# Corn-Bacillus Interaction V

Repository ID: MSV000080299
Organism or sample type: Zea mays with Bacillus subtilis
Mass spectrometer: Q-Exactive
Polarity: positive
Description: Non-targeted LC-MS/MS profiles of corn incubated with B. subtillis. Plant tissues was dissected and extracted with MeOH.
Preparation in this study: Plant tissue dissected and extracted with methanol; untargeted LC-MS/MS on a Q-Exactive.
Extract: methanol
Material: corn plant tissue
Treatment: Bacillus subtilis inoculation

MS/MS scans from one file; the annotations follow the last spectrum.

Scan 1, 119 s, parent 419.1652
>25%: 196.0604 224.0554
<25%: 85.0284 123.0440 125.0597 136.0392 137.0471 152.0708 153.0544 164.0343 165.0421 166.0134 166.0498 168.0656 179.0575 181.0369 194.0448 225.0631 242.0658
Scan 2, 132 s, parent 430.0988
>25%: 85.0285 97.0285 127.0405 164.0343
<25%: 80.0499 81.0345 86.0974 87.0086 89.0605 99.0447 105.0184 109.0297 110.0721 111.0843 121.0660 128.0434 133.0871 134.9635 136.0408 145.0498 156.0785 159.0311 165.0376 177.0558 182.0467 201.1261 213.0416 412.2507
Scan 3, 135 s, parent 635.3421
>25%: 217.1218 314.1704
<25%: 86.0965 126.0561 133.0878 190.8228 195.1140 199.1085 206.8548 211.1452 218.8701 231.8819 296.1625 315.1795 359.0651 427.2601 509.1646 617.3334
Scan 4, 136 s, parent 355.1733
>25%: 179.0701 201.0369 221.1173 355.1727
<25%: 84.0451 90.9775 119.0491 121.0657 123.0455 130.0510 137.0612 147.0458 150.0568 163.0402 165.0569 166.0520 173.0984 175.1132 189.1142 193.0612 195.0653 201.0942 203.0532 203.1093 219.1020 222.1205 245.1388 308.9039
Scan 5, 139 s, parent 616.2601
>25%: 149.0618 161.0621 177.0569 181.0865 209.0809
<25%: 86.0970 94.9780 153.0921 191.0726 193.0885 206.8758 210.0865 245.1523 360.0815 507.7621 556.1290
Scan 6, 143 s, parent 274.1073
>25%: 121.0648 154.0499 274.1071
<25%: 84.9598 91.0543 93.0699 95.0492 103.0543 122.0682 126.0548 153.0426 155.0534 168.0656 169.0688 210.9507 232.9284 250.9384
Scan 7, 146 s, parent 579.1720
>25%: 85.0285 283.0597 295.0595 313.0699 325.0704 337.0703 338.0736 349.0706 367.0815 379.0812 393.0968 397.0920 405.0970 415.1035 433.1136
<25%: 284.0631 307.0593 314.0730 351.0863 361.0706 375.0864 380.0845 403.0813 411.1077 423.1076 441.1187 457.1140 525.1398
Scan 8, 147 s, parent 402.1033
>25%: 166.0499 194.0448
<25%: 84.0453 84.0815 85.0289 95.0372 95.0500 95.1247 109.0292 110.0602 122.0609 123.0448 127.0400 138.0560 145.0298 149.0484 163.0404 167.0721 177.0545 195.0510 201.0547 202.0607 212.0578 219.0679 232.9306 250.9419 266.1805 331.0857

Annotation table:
1 (419.1652): Ion C17H27N2O10+, likely [M+NH4]+ of C17H23NO10; structure open.
Peak assignments: 153.0544: C8H9O3+; 181.0369: C8H7NO4+•; 196.0604: C9H10NO4+; 224.0554: C10H10NO5+; 242.0658: C10H12NO6+
2 (430.0988): Ion C17H20NO12+, likely [M+H]+ of C17H19NO12; structure open.
Chance of each structure for C17H19NO12 [M+H]+: O=C(O)CC(=O)OCC1OC(OC2Oc3ccccc3N(O)C2=O)C(O)C(O)C1O (in silico) (16%); not listed (84%)
Peak assignments: 81.0345: C5H5O+; 85.0285: C4H5O2+; 86.0974: C5H12N+; 87.0086: C3H3O3+; 97.0285: C5H5O2+; 99.0447: C5H7O2+; 105.0184: C3H5O4+; 145.0498: C6H9O4+; 164.0343: C8H6NO3+
3 (635.3421): Ion C30H47N6O9+, likely [M+H]+ of C30H46N6O9; structure open. Class: Polypeptides.
Chance of each structure for C30H46N6O9 [M+H]+: CC(C)CC(NC(=O)C1CCCN1C(=O)C1CCC(=O)N1)C(=O)N1CCCC1C(=O)N1CCCC1C(=O)NC(C(=O)O)C(C)O (in silico) (13%); CCC(C)C(NC(=O)C1CCCN1C(=O)C1CCC(=O)N1)C(=O)N1CCCC1C(=O)N1CCCC1C(=O)NC(C(=O)O)C(C)O (in silico) (3%); not listed (84%)
Peak assignments: 86.0965: C5H12N+; 211.1452: C11H19N2O2+; 217.1218: C14H17O2+; 314.1704: C14H24N3O5+; 427.2601: C25H35N2O4+
4 (355.1733): Ion C16H28NaO7+, likely [M+Na]+ of C16H28O7; structure open.
Peak assignments: 119.0491: C8H7O+; 179.0701: C10H11O3+; 201.0369: C6H10NaO6+; 203.0532: C6H12NaO6+; 219.1020: C13H15O3+; 221.1173: C13H17O3+; 245.1388: C12H21O5+; 355.1727: precursor
5 (616.2601): The ion is C28H42NO14+. Class: Lignan glycosides.
Peak assignments: 177.0569: C13H7N+•; 181.0865: C10H13O3+; 191.0726: C14H9N+•; 193.0885: C14H11N+•; 209.0809: C11H13O4+; 245.1523: C16H21O2+
6 (274.1073): Ion C15H16NO4+, likely [M+H]+ of C15H15NO4; structure open.
Peak assignments: 93.0699: C7H9+; 121.0648: C8H9O+; 154.0499: C7H8NO3+; 168.0656: C8H10NO3+; 274.1071: precursor
7 (579.1720): Ion C27H31O14+, likely [M+H]+ of C27H30O14; structure open.
Peak assignments: 85.0285: C4H5O2+; 283.0597: C16H11O5+; 295.0595: C17H11O5+; 307.0593: C18H11O5+; 313.0699: C17H13O6+; 325.0704: C18H13O6+; 337.0703: C19H13O6+; 351.0863: C20H15O6+; 367.0815: C20H15O7+; 397.0920: C21H17O8+; 411.1077: C22H19O8+; 415.1035: C21H19O9+; 433.1136: C21H21O10+; 441.1187: C23H21O9+; 457.1140: C23H21O10+; 525.1398: C27H25O11+
8 (402.1033): Ion C16H20NO11+, likely [M+H]+ of C16H19NO11; structure open.
Peak assignments: 95.0500: C6H7O+; 110.0602: C6H8NO+; 166.0499: C8H8NO3+; 177.0545: C10H9O3+; 194.0448: C9H8NO4+; 201.0547: C12H9O3+
